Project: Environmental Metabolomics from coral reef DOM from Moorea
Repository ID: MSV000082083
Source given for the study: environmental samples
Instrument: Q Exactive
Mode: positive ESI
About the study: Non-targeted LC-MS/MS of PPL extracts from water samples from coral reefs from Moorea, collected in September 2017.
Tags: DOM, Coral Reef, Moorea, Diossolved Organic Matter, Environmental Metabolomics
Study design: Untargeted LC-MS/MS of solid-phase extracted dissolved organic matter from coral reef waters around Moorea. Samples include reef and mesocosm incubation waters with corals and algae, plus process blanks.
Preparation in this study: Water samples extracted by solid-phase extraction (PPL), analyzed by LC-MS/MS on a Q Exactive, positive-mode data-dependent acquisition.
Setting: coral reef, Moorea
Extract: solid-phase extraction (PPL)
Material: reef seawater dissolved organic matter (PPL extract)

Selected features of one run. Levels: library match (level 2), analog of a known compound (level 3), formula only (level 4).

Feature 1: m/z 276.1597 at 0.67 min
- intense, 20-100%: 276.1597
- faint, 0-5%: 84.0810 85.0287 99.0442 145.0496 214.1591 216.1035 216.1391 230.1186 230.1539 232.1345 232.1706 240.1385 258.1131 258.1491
Main product ions: 258.1491 C16H20NO2+, 214.1591 C15H20N+, 99.0442 C5H7O2+, 85.0287 C4H5O2+. Composition C16H22NO3+; not identified further.
Candidates for C16H21NO3 [M+H]+, with the chance of each: O=C1CC2=C(CCCN3CCC4=CCC(O)CC423)CO1: 0.18; Annotine, CC12CC34C5CCCN3CC=CC4(O)C1CC5OC2=O: 0.15; Annotinine, CC1CC23C4CCCN2CC2OC2C13C1CC4OC1=O: 0.08; not listed: 0.59

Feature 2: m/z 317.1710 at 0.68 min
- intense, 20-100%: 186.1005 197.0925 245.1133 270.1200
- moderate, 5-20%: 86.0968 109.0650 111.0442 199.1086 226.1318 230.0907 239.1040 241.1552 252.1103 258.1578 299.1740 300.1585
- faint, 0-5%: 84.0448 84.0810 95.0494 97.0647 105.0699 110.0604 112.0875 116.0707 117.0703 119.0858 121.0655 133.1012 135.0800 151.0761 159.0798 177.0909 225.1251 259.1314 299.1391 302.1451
Fragment formulas: 245.1133 C10H17N2O5+, 197.0925 C9H13N2O3+. Ion C14H25N2O6+, likely [M+H]+ of C14H24N2O6; structure open. Class: Carboxylic acids and derivatives.

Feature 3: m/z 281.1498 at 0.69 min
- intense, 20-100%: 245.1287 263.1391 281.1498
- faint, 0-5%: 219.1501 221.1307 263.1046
Assigned ions: 263.1391 C14H19N2O3+, 245.1287 C14H17N2O2+. Composition C14H21N2O4+; not identified further.
Candidates for C14H20N2O4 [M+H]+, with the chance of each: NCCCC(NC(Cc1ccccc1)C(=O)O)C(=O)O: 0.16; 2,5-bis(propylamino)terephthalic acid, CCCNc1cc(C(=O)O)c(NCCC)cc1C(=O)O: 0.09; not listed: 0.75

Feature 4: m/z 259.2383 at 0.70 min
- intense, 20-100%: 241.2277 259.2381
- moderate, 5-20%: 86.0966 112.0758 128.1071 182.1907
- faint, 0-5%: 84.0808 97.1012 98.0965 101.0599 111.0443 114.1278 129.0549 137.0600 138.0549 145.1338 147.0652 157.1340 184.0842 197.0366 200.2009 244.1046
Main product ions: 241.2277 C14H29N2O+, 112.0758 C6H10NO+, 86.0966 C5H12N+. Ion C14H31N2O2+, likely [M+H]+ of C14H30N2O2; structure open.

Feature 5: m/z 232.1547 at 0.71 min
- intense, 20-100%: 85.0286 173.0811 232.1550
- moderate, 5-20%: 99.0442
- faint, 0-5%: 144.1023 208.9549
Assigned ions: 173.0811 C8H13O4+, 99.0442 C5H7O2+, 85.0286 C4H5O2+. CAR 4:0, C11H21NO4, [M+H]+; acylcarnitine by its class-specific fragments.

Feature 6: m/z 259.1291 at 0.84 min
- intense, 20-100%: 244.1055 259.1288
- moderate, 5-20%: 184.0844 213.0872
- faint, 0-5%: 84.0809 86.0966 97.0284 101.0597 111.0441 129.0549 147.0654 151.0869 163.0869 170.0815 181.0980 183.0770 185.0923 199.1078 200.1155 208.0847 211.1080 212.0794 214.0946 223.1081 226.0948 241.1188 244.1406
Main product ions: 223.1081 C11H15N2O3+, 213.0872 C9H13N2O4+, 185.0923 C8H13N2O3+. Composition C11H19N2O5+; not identified further.

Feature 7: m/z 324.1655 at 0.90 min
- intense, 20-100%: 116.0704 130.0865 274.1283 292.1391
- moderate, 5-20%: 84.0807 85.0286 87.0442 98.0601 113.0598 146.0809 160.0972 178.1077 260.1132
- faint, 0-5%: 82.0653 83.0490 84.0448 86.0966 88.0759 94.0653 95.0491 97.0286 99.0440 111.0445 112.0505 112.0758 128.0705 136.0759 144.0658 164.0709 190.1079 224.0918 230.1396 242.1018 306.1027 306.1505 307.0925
Assigned ions: 292.1391 C12H22NO7+, 274.1283 C12H20NO6+, 130.0865 C6H12NO2+, 116.0704 C5H10NO2+. Ion C13H26NO8+, likely [M+H]+ of C13H25NO8; structure open. Class: Organooxygen compounds.

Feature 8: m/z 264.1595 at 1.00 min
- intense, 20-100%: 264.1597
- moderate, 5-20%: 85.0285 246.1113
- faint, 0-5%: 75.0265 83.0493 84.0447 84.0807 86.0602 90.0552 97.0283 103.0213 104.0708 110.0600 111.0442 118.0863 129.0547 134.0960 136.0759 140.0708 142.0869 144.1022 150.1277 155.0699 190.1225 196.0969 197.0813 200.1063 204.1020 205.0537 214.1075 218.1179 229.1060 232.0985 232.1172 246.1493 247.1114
Fragments: 218.1179 C13H16NO2+, 204.1020 C12H14NO2+, 85.0285 C4H5O2+. Composition C15H22NO3+; not identified further.

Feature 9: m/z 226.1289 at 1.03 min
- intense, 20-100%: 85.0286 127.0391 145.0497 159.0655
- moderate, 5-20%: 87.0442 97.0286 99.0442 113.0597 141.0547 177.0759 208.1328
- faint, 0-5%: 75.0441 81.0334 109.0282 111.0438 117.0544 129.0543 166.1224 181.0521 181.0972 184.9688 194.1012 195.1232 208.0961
Ion C8H20NO6+, likely [M+NH4]+ of C8H16O6; structure open.

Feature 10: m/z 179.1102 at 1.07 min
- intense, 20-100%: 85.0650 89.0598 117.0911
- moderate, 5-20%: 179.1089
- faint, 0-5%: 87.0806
Peaks explained: 117.0911 C6H13O2+, 85.0650 C5H9O+. Formula only (level 4): C8H18O2S, [M+H]+.

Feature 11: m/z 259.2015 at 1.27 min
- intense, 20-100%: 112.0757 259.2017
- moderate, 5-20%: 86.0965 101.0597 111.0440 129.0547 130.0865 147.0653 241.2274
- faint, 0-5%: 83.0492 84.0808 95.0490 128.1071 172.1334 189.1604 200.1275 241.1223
Fragments: 129.0547 C6H9O3+, 112.0757 C6H10NO+, 101.0597 C5H9O2+. Tentative composition C13H27N2O3+.

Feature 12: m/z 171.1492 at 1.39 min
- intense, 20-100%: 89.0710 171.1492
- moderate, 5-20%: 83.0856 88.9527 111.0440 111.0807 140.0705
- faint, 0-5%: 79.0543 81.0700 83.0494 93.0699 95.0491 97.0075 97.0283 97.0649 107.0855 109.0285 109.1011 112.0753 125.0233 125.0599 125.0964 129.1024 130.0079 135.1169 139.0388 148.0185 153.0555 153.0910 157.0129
Main product ions: 111.0807 C7H11O+, 107.0855 C8H11+, 89.0710 C3H9N2O+, 83.0856 C6H11+. Ion C9H19N2O+, likely [M+H]+ of C9H18N2O; structure open.

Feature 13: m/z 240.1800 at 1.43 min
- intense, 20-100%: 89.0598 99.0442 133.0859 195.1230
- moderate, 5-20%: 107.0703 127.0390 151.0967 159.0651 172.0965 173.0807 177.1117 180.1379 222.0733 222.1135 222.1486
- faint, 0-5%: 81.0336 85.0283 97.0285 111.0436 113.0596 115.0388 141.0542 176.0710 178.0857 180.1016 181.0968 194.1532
Fragments: 195.1230 C8H19O5+, 107.0703 C4H11O3+, 99.0442 C5H7O2+, 89.0598 C4H9O2+. Ion C10H26NO5+, likely [M+NH4]+ of C10H22O5; structure open.
Candidates for C10H22O5 [M+NH4]+, with the chance of each: 3,6,9,12-Tetraoxatetradecan-1-ol, CCOCCOCCOCCOCCO: 0.43; not listed: 0.57

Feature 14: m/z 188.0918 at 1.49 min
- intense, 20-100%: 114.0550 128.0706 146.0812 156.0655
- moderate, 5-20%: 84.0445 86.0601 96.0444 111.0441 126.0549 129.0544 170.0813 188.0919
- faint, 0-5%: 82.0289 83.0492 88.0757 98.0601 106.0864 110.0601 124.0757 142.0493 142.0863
Main product ions: 156.0655 C7H10NO3+, 146.0812 C6H12NO3+, 128.0706 C6H10NO2+, 114.0550 C5H8NO2+. Composition C8H14NO4+; not identified further.

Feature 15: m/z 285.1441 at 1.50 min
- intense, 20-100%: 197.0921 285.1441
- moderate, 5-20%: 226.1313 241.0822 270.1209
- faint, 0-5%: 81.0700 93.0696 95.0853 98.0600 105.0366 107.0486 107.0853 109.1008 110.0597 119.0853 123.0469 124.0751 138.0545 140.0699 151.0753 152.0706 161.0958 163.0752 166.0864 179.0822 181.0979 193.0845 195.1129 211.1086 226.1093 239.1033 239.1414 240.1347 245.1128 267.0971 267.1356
Losses: C4H8O2 (C4H8O2) to 197.0921. Formula C13H20N2O5, ion [M+H]+. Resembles Palythene (C1C(NC=CC)=C(OC)C(=NCC(=O)O)CC1(O)CO) but not peak for peak; possibly an isomer. Ambiguous: CCC=NC1=C(OC)C(=NCC(=O)O)CC(O)(CO)C1 fits too.

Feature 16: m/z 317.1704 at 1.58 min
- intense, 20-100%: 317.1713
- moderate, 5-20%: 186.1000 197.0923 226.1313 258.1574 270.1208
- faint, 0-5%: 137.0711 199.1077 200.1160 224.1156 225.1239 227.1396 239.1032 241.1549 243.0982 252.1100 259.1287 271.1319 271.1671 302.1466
Assigned ions: 241.1549 C12H21N2O3+, 239.1032 C11H15N2O4+, 199.1077 C9H15N2O3+, 197.0923 C9H13N2O3+. Ion C14H25N2O6+, likely [M+H]+ of C14H24N2O6; structure open.

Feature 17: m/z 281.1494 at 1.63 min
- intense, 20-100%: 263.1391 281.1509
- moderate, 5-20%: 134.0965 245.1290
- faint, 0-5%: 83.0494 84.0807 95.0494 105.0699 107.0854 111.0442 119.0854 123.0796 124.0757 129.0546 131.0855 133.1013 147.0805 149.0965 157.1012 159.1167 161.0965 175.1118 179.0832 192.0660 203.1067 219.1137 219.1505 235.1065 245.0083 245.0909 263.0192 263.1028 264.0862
Main product ions: 263.1391 C14H19N2O3+, 245.1290 C14H17N2O2+, 219.1137 C12H15N2O2+, 134.0965 C9H12N+, 123.0796 C8H11O+, 111.0442 C6H7O2+. Composition C14H21N2O4+; not identified further.

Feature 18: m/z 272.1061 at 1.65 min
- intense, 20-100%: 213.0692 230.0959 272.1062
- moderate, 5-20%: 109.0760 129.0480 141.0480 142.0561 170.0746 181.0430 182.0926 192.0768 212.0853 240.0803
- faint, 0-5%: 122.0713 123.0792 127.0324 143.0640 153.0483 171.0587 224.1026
Main product ions: 230.0959 C9H16N3O2S+, 213.0692 C9H13N2O2S+. Ion C11H18N3O3S+, likely [M+H]+ of C11H17N3O3S; structure open.
Candidates for C11H17N3O3S [M+H]+, with the chance of each: COC(=O)C(Cc1c(SC)ncn1C)NC(C)=O (in silico): 0.11; not listed: 0.89
